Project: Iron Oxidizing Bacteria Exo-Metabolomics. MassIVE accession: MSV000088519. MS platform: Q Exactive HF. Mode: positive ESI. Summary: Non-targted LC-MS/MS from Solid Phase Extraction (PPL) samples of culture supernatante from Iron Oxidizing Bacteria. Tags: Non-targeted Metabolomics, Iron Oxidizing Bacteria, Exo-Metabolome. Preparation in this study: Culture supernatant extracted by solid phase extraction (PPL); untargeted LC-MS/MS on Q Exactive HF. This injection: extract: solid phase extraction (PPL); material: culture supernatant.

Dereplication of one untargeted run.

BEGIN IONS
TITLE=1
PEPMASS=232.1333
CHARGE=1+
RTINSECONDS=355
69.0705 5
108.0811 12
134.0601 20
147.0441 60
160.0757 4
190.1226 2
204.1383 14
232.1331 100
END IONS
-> The ion is C14H18NO2+. (p = 1.00).
Annotated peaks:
m/z 69.0705 C5H9+ (C9H9NO2 lost)
m/z 108.0811 C7H10N+ (C7H8O2 lost)
m/z 134.0601 C8H8NO+ (C6H10O lost)
m/z 147.0441 C9H7O2+ (C5H11N lost)
m/z 160.0757 C10H10NO+ (C4H8O lost)
m/z 190.1226 C12H16NO+ (C2H2O lost)
m/z 204.1383 C13H18NO+ (CO lost)
m/z 232.1331 C14H18NO2+ precursor

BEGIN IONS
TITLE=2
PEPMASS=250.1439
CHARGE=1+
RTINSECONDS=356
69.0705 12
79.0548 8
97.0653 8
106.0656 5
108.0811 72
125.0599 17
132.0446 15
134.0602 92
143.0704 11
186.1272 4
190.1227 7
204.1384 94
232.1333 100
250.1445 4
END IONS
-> The ion is C14H20NO3+. (p = 1.00).
Annotated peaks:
m/z 69.0705 C5H9+ (C9H11NO3 lost)
m/z 79.0548 C6H7+ (C8H13NO3 lost)
m/z 97.0653 C6H9O+ (C8H11NO2 lost)
m/z 106.0656 C7H8N+ (C7H12O3 lost)
m/z 108.0811 C7H10N+ (C7H10O3 lost)
m/z 125.0599 C7H9O2+ (C7H11NO lost)
m/z 132.0446 C8H6NO+ (C6H14O2 lost)
m/z 134.0602 C8H8NO+ (C6H12O2 lost)
m/z 143.0704 C7H11O3+ (C7H9N lost)
m/z 190.1227 C12H16NO+ (C2H4O2 lost)
m/z 204.1384 C13H18NO+ (CH2O2 lost)
m/z 232.1333 C14H18NO2+ (H2O lost)
m/z 250.1445 C14H20NO3+ precursor

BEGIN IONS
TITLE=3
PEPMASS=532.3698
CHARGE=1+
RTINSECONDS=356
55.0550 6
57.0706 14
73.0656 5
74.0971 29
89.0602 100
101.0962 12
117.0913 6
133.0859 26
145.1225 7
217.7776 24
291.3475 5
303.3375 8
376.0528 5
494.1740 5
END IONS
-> The ion is C24H54NO11+. Class: Organooxygen compounds. (p = 1.00).
Annotated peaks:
m/z 55.0550 C4H7+
m/z 57.0706 C4H9+
m/z 73.0656 C4H9O+
m/z 89.0602 C4H9O2+
m/z 101.0962 C6H13O+
m/z 117.0913 C6H13O2+
m/z 133.0859 C6H13O3+
m/z 145.1225 C8H17O2+

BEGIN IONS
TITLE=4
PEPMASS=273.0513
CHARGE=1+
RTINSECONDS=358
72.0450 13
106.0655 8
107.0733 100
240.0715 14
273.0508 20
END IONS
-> Likely formula C14H12N2S2 ([M+H]+, ion C14H13N2S2+). Class: Benzothiazoles. (p = 0.97).
Annotated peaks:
m/z 106.0655 C7H8N+ (C7H5NS2 lost)
m/z 107.0733 C7H9N+•
m/z 240.0715 C14H12N2S+•
m/z 273.0508 C14H13N2S2+ precursor

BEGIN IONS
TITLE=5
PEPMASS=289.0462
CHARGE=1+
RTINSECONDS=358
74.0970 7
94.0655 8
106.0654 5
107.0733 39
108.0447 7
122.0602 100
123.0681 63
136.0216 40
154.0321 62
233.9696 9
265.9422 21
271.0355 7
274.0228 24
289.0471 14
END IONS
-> Likely formula C14H12N2OS2 ([M+H]+, ion C14H13N2OS2+). Class: Benzothiazoles. (p = 0.96).
Annotated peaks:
m/z 94.0655 C6H8N+ (C8H5NOS2 lost)
m/z 106.0654 C7H8N+ (C7H5NOS2 lost)
m/z 107.0733 C7H9N+•
m/z 108.0447 C6H6NO+ (C8H7NS2 lost)
m/z 122.0602 C7H8NO+ (C7H5NS2 lost)
m/z 123.0681 C7H9NO+•
m/z 136.0216 C7H6NS+ (C7H7NOS lost)
m/z 154.0321 C7H8NOS+ (C7H5NS lost)
m/z 274.0228 C13H10N2OS2+•
m/z 289.0471 C14H13N2OS2+ precursor

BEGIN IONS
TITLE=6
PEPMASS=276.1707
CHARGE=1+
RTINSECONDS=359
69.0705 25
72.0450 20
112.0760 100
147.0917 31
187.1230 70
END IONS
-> Formula C15H21N3O2 ([M+H]+), rings plus double bonds: 7. No structure assigned.
Annotated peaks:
m/z 69.0705 C5H9+
m/z 72.0450 C3H6NO+
m/z 112.0760 C6H10NO+ (C9H12N2O lost)
m/z 147.0917 C9H11N2+ (C6H11NO2 lost)
m/z 187.1230 C12H15N2+ (C3H7NO2 lost)

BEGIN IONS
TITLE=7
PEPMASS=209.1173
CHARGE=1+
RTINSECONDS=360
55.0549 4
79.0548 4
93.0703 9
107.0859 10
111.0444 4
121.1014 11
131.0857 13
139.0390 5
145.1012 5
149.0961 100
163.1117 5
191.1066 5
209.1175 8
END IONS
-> The ion is C12H17O3+. (p = 1.00).
Annotated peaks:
m/z 55.0549 C4H7+ (C8H10O3 lost)
m/z 79.0548 C6H7+ (C6H10O3 lost)
m/z 93.0703 C7H9+ (C5H8O3 lost)
m/z 107.0859 C8H11+ (C4H6O3 lost)
m/z 111.0444 C6H7O2+ (C6H10O lost)
m/z 121.1014 C9H13+ (C3H4O3 lost)
m/z 131.0857 C10H11+ (C2H6O3 lost)
m/z 139.0390 C7H7O3+ (C5H10 lost)
m/z 145.1012 C11H13+ (CH2O2 + H2O lost)
m/z 149.0961 C10H13O+ (C2H4O2 lost)
m/z 163.1117 C11H15O+ (CH2O2 lost)
m/z 191.1066 C12H15O2+ (H2O lost)
m/z 209.1175 C12H17O3+ precursor

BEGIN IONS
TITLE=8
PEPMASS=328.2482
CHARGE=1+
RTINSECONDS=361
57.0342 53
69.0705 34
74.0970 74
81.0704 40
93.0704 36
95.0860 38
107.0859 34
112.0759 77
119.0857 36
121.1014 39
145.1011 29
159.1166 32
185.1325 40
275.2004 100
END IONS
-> The ion is C18H34NO4+. (p = 1.00).
Annotated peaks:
m/z 57.0342 C3H5O+
m/z 69.0705 C5H9+
m/z 81.0704 C6H9+
m/z 93.0704 C7H9+
m/z 95.0860 C7H11+
m/z 107.0859 C8H11+
m/z 119.0857 C9H11+
m/z 121.1014 C9H13+
m/z 145.1011 C11H13+ (C7H21NO4 lost)
m/z 159.1166 C12H15+ (C6H19NO4 lost)
m/z 275.2004 C18H27O2+ (2 H2O + NH3 lost)
